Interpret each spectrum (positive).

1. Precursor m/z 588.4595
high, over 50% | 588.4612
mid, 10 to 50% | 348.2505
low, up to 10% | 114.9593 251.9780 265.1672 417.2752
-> Likely formula C34H63NO5 ([M+Na]+, ion C34H63NNaO5+). Likely class: Carboxylic acids and derivatives. Another ion of the same compound would help confirm this. Confidence 0.92. Retention 778 s.
Peak formulas, by exact mass: 348.2505 C19H35NNaO3+; 588.4612 C34H63NNaO5+ (precursor)

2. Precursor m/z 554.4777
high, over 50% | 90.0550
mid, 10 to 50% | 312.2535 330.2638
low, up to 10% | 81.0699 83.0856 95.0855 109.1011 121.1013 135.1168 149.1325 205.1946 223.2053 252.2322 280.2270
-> Composition C33H64NO5+; not identified further. Likely class: Carboxylic acids and derivatives. Confidence 1.00. Retention 774 s.
Peak formulas, by exact mass: 81.0699 C6H9+; 83.0856 C6H11+; 90.0550 C3H8NO2+; 95.0855 C7H11+; 109.1011 C8H13+; 121.1013 C9H13+; 135.1168 C10H15+; 149.1325 C11H17+; 205.1946 C15H25+; 223.2053 C15H27O+; 252.2322 C16H30NO+; 280.2270 C17H30NO2+; 312.2535 C18H34NO3+; 330.2638 C18H36NO4+

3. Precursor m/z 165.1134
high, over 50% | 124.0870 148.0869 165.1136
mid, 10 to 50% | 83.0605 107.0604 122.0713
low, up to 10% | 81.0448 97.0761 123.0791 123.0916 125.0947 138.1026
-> Composition C8H13N4+; not identified further. Confidence 1.00. Retention 773 s.
Peak formulas, by exact mass: 81.0448 C4H5N2+; 83.0605 C4H7N2+; 97.0761 C5H9N2+; 107.0604 C6H7N2+; 122.0713 C6H8N3+; 123.0916 C7H11N2+; 124.0870 C6H10N3+; 138.1026 C7H12N3+; 148.0869 C8H10N3+; 165.1136 C8H13N4+ (precursor)

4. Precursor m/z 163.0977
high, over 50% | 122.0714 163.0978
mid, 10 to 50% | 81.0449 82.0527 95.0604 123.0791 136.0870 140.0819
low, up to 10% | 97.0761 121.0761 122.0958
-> Composition C8H11N4+; not identified further. Confidence 1.00. Retention 773 s.
Peak formulas, by exact mass: 81.0449 C4H5N2+; 95.0604 C5H7N2+; 97.0761 C5H9N2+; 121.0761 C7H9N2+; 122.0714 C6H8N3+; 123.0791 C6H9N3+•; 136.0870 C7H10N3+; 163.0978 C8H11N4+ (precursor)

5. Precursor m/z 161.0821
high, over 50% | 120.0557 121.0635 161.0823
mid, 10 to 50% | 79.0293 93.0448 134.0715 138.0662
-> Composition C8H9N4+; not identified further. Confidence 1.00. Retention 777 s.
Peak formulas, by exact mass: 79.0293 C4H3N2+; 93.0448 C5H5N2+; 120.0557 C6H6N3+; 121.0635 C6H7N3+•; 134.0715 C7H8N3+; 161.0823 C8H9N4+ (precursor)

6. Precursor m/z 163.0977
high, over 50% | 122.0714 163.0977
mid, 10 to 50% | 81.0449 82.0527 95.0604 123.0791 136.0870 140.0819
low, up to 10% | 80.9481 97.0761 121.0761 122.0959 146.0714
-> Composition C8H11N4+; not identified further. Confidence 1.00. Retention 780 s.
Peak formulas, by exact mass: 81.0449 C4H5N2+; 95.0604 C5H7N2+; 97.0761 C5H9N2+; 121.0761 C7H9N2+; 122.0714 C6H8N3+; 123.0791 C6H9N3+•; 136.0870 C7H10N3+; 146.0714 C8H8N3+; 163.0977 C8H11N4+ (precursor)

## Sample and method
Source given for the study: environmental samples
Instrument: Q-Exactive
Study design: Two seawater samples from the Eastern Tropical North Pacific were collected for paired metabolomics and other omics data.
Material: seawater
Setting: Eastern Tropical North Pacific ocean
Method: Q-Exactive
Study: Paired omics data submission ETNP
Repository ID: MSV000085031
